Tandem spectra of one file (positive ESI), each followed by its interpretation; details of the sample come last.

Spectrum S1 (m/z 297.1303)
297.1302 100 C13H22NaO6+ precursor
256.1512 2
250.9388 12
247.1452 2
237.1453 5
237.1099 29 C11H18NaO4+ loss of C2H4O2
232.9282 18
214.9177 2
204.9330 3
176.9384 2
155.1429 4 C10H19O+
155.1067 3 C9H15O2+
99.0805 5 C6H11O+
95.0856 23 C7H11+
93.0698 2 C7H9+
89.0596 2 C4H9O2+
85.0649 3 C5H9O+
85.0286 2 C4H5O2+
84.9598 3
81.0700 5 C6H9+
79.0545 2 C6H7+
67.0546 2 C5H7+
C13H22NaO6+; most likely C13H22O6 as [M+Na]+. No structure assigned. Likely class: Carboxylic acids and derivatives. RT 4.4 min.
Candidates for C13H22O6 [M+Na]+, with the chance of each: 0.14 2,2-bis(acetyloxymethyl)pentyl acetate, CCCC(COC(C)=O)(COC(C)=O)COC(C)=O; 0.06 4,7-diacetyloxyheptyl acetate, CC(=O)OCCCC(CCCOC(C)=O)OC(C)=O; 0.06 (3,5-diacetyloxy-2,4-dimethylpentyl) acetate, CC(=O)OCC(C)C(OC(C)=O)C(C)COC(C)=O; 0.06 CCCCC(OC(C)=O)C(COC(C)=O)OC(C)=O (in silico); 0.68 not listed

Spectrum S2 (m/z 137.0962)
137.0962 100 C9H13O+ precursor
128.9508 12
126.0439 11
121.0648 62 C8H9O+ loss of CH4
113.0357 17
109.1012 21 C8H13+ loss of CO
109.0649 19 C7H9O+ loss of C2H4
104.0307 15
95.0856 36 C7H11+ loss of C2H2O
95.0492 28 C6H7O+ loss of C3H6
93.0697 14 C7H9+ loss of C2H4O
91.0542 29 C7H7+ loss of C2H6O
84.9598 16
83.0493 12 C5H7O+ loss of C4H6
81.0701 38 C6H9+ loss of C3H4O
81.0336 21 C5H5O+ loss of C4H8
79.0544 19 C6H7+ loss of C3H6O
69.0339 18 C4H5O+ loss of C5H8
67.0546 58 C5H7+ loss of C4H6O
56.9653 13
55.9350 8
55.0548 14 C4H7+ loss of C5H6O
Composition C9H13O+; not identified further. RT 4.3 min.

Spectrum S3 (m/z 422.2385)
363.1414 13
285.1699 20 C15H25O5+
225.1485 17 C13H21O3+
165.1277 43 C11H17O+
147.1169 54 C11H15+
143.0704 40 C7H11O3+
133.1012 8
121.1012 21 C9H13+
119.0855 27 C9H11+
109.0647 10 C7H9O+
107.0855 20 C8H11+
105.0701 28 C8H9+
95.0856 14 C7H11+
93.0700 21 C7H9+
91.0541 16 C7H7+
89.0598 15 C4H9O2+
85.0648 10 C5H9O+
85.0286 17 C4H5O2+
83.0493 100 C5H7O+
81.0701 22 C6H9+
79.0544 16 C6H7+
67.0546 10 C5H7+
C19H36NO9+; most likely C19H32O9 as [M+NH4]+. No structure assigned. Likely class: Carboxylic acids and derivatives. RT 4.4 min.

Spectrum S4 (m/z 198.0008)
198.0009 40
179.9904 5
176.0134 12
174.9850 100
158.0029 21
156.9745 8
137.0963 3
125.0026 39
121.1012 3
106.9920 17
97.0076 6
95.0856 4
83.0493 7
No annotation. RT 4.3 min.

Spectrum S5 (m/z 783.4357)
783.4328 39 C35H68NaO17+ precursor
177.1124 13 C8H17O4+
145.1010 8 C11H13+
133.0860 50
131.0850 8 C10H11+
107.0854 12 C8H11+
105.0701 16 C8H9+
101.0597 18 C5H9O2+
99.0442 7 C5H7O2+
97.0646 8 C6H9O+
95.0855 8 C7H11+
95.0492 22 C6H7O+
93.0699 14 C7H9+
91.0540 13 C7H7+
89.0598 100 C4H9O2+
87.0442 41 C4H7O2+
83.0493 34 C5H7O+
81.0700 22 C6H9+
81.0337 39 C5H5O+
79.0543 20 C6H7+
73.0286 15 C3H5O2+
67.0546 6 C5H7+
C35H68NaO17+; most likely C35H68O17 as [M+Na]+. No structure assigned. This ion alone may not settle the call. RT 4.3 min.

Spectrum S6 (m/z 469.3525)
415.3208 91 C27H43O3+ loss of 3 H2O
397.3104 77 C27H41O2+ loss of H8O4
379.3000 35 C27H39O+ loss of H10O5
281.2260 36
253.1950 100 C19H25+
215.1797 25 C16H23+
213.1642 21 C16H21+
159.1169 27 C12H15+
159.1017 28 C8H15O3+
147.1168 22 C11H15+
145.1012 24 C11H13+
143.1067 23 C8H15O2+
141.0911 24 C8H13O2+
135.1169 22 C10H15+
109.1013 23 C8H13+
107.0856 28 C8H11+
101.0598 23 C5H9O2+
95.0855 28 C7H11+
93.0699 22 C7H9+
89.0597 32
83.0493 26 C5H7O+
81.0700 36 C6H9+
C27H49O6+; most likely C27H48O6 as [M+H]+. No structure assigned. Likely class: Steroids and steroid derivatives. RT 4.5 min.
Candidates for C27H48O6 [M+H]+, with the chance of each: 0.09 CC(CC(O)CC(CO)CO)C1CCC2C3C(O)CC4CC(O)CCC4(C)C3CC(O)C12C (in silico); 0.06 Scymnol, CC(CCC(O)C(CO)CO)C1CCC2C3C(O)CC4CC(O)CCC4(C)C3CC(O)C12C; 0.85 not listed

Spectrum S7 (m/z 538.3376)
502.3166 12 C29H44NO6+ loss of 2 H2O
484.3058 73 C29H42NO5+ loss of 3 H2O
337.2523 69
319.2419 40
230.1024 15 C10H16NO5+
227.1787 10 C17H23+
227.1433 20 C16H19O+
225.1640 8 C17H21+
213.1640 16 C16H21+
209.1326 30 C16H17+
199.1481 11 C15H19+
159.1169 10 C12H15+
148.0605 100 C5H10NO4+
133.0860 20
130.0499 44 C5H8NO3+
107.0855 9 C8H11+
102.0550 17 C4H8NO2+
89.0597 40
87.0441 13
84.0445 17 C4H6NO+
81.0700 9 C6H9+
73.0287 14
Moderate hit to Glu-CA, C1C(O)CCC2(C)C1CC(O)C1C2CC(O)C2(C)C(C(C)CCC(=O)NC(CCC(=O)O)C(=O)O)CCC12; C29H47NO8 as [M+H]+. The formula is firmer than the structure. Alternative with the same formula: Glu-aMCA (CC(CCC(=O)NC(CCC(=O)O)C(=O)O)C1CCC2C3C(O)C(O)C4CC(O)CCC4(C)C3CCC12C). RT 4.4 min.

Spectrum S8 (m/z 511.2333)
431.2766 18 C24H40NaO5+ loss of SO3
414.2697 11
413.2663 100 C24H38NaO4+ loss of H2O4S
317.2469 4 C21H33O2+
299.2364 19 C21H31O+
281.2258 19 C21H29+
255.2102 5 C19H27+
199.1324 3
159.1167 5 C12H15+
157.1011 4
147.1170 4 C11H15+
145.1011 4
141.0182 9 C6H5O4+
133.1010 6
133.0860 6
121.1011 4
109.1014 4
95.0855 4 C7H11+
89.0597 13 C4H9O2+
87.0441 6 C4H7O2+
81.0700 6 C6H9+
73.0287 4 C3H5O2+
C24H40NaO8S+; most likely C24H40O8S as [M+Na]+. No structure assigned. Likely class: Steroids and steroid derivatives. RT 4.3 min.

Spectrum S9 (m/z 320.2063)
305.1341 21
254.1541 18
213.1484 19 C12H21O3+
162.1126 35 C7H16NO3+
153.1273 32 C10H17O+
145.0736 14
144.1019 17 C7H14NO2+
135.1168 14 C10H15+
128.0707 18 C6H10NO2+
119.0855 16 C9H11+
109.1014 21 C8H13+
107.0857 17 C8H11+
105.0697 15 C8H9+
95.0855 39 C7H11+
93.0700 24 C7H9+
91.0542 17 C7H7+
85.0285 100 C4H5O2+
81.0701 32 C6H9+
79.0545 18 C6H7+
69.0702 15 C5H9+
67.0546 20 C5H7+
60.0812 23 C3H10N+
[M+H]+ of CAR 8:0;O2, C15H29NO6 (rule-based lipid annotation). RT 4.5 min.

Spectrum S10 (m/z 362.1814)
338.9100 2
285.1335 4
225.1126 2
184.1050 2
183.1017 37 C10H15O3+
165.0911 5 C10H13O2+
147.1169 6 C11H15+
141.0909 5 C8H13O2+
124.0838 4
123.0805 100 C8H11O+
119.0856 2
107.0856 2
105.0700 26 C8H9+
95.0856 12 C7H11+
95.0491 5 C6H7O+
93.0700 3
91.0540 2
81.0701 14 C6H9+
79.0545 5 C6H7+
67.0546 3
C16H28NO8+; most likely C16H24O8 as [M+NH4]+. No structure assigned. Likely class: Carboxylic acids and derivatives. RT 4.4 min.

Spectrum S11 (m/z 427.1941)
427.1926 100 C19H32NaO9+ precursor
367.1729 53 C17H28NaO7+ loss of C2H4O2
307.1513 19 C15H24NaO5+
253.1048 5 C11H18NaO5+
247.1308 6 C13H20NaO3+
165.1275 29 C11H17O+
147.1169 23 C11H15+
143.1068 8 C8H15O2+
121.1012 25 C9H13+
119.0856 21 C9H11+
109.0648 5 C7H9O+
107.0856 6 C8H11+
105.0699 18 C8H9+
95.0856 7 C7H11+
93.0699 13 C7H9+
91.0543 10 C7H7+
85.0285 4 C4H5O2+
83.0493 47 C5H7O+
83.0105 5 C2H4NaO2+
81.0701 10 C6H9+
79.0544 9 C6H7+
67.0546 5 C5H7+
C19H32NaO9+; most likely C19H32O9 as [M+Na]+. No structure assigned. Likely class: Carboxylic acids and derivatives. RT 4.4 min.

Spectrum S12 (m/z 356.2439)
356.2431 100 C19H34NO5+ precursor
236.1364 12
235.1329 29
232.1180 9 C10H18NO5+
175.1117 22 C12H15O+
153.1275 58 C10H17O+
135.1168 45 C10H15+
133.1011 14
131.0856 9 C10H11+
117.0699 14 C9H9+
107.0855 18 C8H11+
105.0699 8 C8H9+
97.0649 8 C6H9O+
95.0855 7 C7H11+
93.0699 24 C7H9+
91.0542 7 C7H7+
85.0285 38 C4H5O2+
81.0700 11 C6H9+
79.0544 18 C6H7+
69.0702 11 C5H9+
67.0546 22 C5H7+
60.0812 22 C3H10N+
Fragments are those of a acylcarnitine. Mass fits CAR 12:2;O, C19H33NO5, as [M+H]+. RT 4.5 min.

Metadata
Species: Homo sapiens
Acquired on: Q Exactive
Study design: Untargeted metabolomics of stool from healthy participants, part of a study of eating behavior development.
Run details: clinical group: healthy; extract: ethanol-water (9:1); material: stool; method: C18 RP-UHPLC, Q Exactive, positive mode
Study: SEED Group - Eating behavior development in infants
